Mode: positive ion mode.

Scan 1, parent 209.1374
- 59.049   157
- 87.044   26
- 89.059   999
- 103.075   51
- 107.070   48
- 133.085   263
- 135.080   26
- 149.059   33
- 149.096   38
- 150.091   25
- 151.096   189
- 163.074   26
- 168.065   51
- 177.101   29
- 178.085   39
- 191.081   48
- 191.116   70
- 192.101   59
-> C9H21O5+; most likely C9H20O5 as [M+H]+. No structure assigned. Likely class: Organooxygen compounds. Confidence 0.97. RT 150 s.
Structure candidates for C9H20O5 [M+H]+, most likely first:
- 5% 2-[2-[2-(2-hydroxyethoxy)ethoxy]ethoxy]propan-1-ol, CC(CO)OCCOCCOCCO (in silico)
- 5% 1-[2-[2-(2-hydroxyethoxy)ethoxy]ethoxy]propan-1-ol, CCC(O)OCCOCCOCCO
- 3% 3-[2-[2-(2-hydroxyethoxy)ethoxy]ethoxy]propan-1-ol, OCCCOCCOCCOCCO (in silico)
- 87% other
Annotated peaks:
- 151.096 = C6H15O4+ loss of C3H6O
- 133.085 = C6H13O3+ loss of C3H8O2
- 107.070 = C4H11O3+
- 103.075 = C5H11O2+
- 89.059 = C4H9O2+
- 59.049 = C3H7O+

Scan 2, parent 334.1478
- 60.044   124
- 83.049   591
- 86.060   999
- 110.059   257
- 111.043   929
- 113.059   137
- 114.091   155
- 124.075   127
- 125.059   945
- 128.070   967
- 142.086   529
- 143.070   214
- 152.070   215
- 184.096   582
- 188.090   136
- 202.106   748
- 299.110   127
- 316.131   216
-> Composition C14H24NO8+; not identified further. Confidence 0.91. RT 151 s.
Annotated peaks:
- 202.106 = C9H16NO4+
- 188.090 = C8H14NO4+
- 184.096 = C9H14NO3+
- 152.070 = C8H10NO2+
- 143.070 = C7H11O3+
- 125.059 = C7H9O2+
- 113.059 = C6H9O2+
- 111.043 = C6H7O2+
- 83.049 = C5H7O+

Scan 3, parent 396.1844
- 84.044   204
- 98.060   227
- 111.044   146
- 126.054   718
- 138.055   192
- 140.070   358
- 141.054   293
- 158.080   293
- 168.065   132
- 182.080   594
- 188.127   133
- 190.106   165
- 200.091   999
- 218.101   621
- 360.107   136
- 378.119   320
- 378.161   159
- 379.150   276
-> C16H30NO10+; most likely C16H29NO10 as [M+H]+. No structure assigned. Confidence 0.94. RT 151 s.
Annotated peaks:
- 218.101 = C9H16NO5+
- 200.091 = C9H14NO4+
- 190.106 = C8H16NO4+
- 188.127 = C9H18NO3+
- 182.080 = C9H12NO3+
- 168.065 = C8H10NO3+
- 158.080 = C7H12NO3+
- 141.054 = C7H9O3+
- 140.070 = C7H10NO2+
- 138.055 = C7H8NO2+
- 126.054 = C6H8NO2+
- 111.044 = C6H7O2+
- 98.060 = C5H8NO+
- 84.044 = C4H6NO+

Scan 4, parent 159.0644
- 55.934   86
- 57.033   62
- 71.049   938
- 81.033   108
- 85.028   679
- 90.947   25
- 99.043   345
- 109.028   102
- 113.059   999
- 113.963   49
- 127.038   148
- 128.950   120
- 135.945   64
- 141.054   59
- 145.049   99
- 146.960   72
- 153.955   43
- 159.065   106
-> C7H11O4+; most likely C7H10O4 as [M+H]+. No structure assigned. Confidence 0.92. RT 151 s.
Annotated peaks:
- 159.065 = precursor
- 145.049 = C6H9O4+ loss of CH2
- 141.054 = C7H9O3+ loss of H2O
- 127.038 = C6H7O3+ loss of CH4O
- 113.059 = C6H9O2+ loss of CH2O2
- 109.028 = C6H5O2+ loss of CH6O2
- 99.043 = C5H7O2+ loss of C2H4O2
- 85.028 = C4H5O2+ loss of C3H6O2
- 81.033 = C5H5O+ loss of C2H6O3
- 71.049 = C4H7O+ loss of C3H4O3
- 57.033 = C3H5O+

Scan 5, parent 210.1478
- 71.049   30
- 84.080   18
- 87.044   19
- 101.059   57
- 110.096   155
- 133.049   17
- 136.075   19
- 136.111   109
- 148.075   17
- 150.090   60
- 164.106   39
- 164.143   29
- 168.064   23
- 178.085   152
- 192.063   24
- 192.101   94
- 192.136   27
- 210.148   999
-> Composition C12H20NO2+; not identified further. Confidence 0.97. RT 155 s.
Annotated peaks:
- 210.148 = precursor
- 192.136 = C12H18NO+ loss of H2O
- 164.143 = C11H18N+ loss of CH2O2
- 164.106 = C10H14NO+ loss of C2H6O
- 150.090 = C9H12NO+ loss of C3H8O
- 148.075 = C9H10NO+ loss of C3H10O
- 136.111 = C9H14N+ loss of C3H6O2
- 136.075 = C8H10NO+ loss of C4H10O
- 110.096 = C7H12N+
- 101.059 = C5H9O2+
- 87.044 = C4H7O2+
- 84.080 = C5H10N+
- 71.049 = C4H7O+

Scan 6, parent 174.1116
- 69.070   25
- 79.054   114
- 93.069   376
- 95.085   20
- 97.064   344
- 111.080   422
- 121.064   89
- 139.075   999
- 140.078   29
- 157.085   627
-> Level 3: related to the [M+NH4]+ ion of gamma-Octanolactone, CCCCC1CCC(=O)O1, with +O -H2 (+13.9793 Da). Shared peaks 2, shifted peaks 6. That gives C8H12O3 ([M+NH4]+). Likely change: CH2 oxidized to a carbonyl. The formula is firmer than the structure. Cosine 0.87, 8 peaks. RT 156 s.
Annotated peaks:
- 157.085 = C8H13O3+ loss of NH3
- 139.075 = C8H11O2+ loss of H2O + NH3
- 121.064 = C8H9O+ loss of 2 H2O + NH3
- 111.080 = C7H11O+ loss of CH5NO2
- 97.064 = C6H9O+ loss of C2H7NO2
- 79.054 = C6H7+ loss of C2H9NO3
- 69.070 = C5H9+

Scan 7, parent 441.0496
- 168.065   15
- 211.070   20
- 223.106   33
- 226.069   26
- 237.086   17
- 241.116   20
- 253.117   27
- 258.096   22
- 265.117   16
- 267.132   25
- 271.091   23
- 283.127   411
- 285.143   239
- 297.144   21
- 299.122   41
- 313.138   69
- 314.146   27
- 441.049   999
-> Unassigned. RT 157 s.

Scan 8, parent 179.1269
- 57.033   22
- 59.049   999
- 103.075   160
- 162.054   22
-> C8H19O4+; most likely C8H18O4 as [M+H]+. No structure assigned. Confidence 0.97. RT 157 s.
Structure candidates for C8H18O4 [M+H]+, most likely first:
- 30% 2-(2-(2-ethoxyethoxy)ethoxy)ethanol, COCCOCCOCCOC
- 4% 1-[2-(2-hydroxypropoxy)ethoxy]propan-2-ol, CC(O)COCCOCC(C)O
- 66% other
Annotated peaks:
- 103.075 = C5H11O2+ loss of C3H8O2
- 59.049 = C3H7O+

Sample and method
Source given for the study: environmental samples
Run details: material: algae extract 5% in marine DOM; extract: PPL solid-phase extraction; method: laboratory 30
Data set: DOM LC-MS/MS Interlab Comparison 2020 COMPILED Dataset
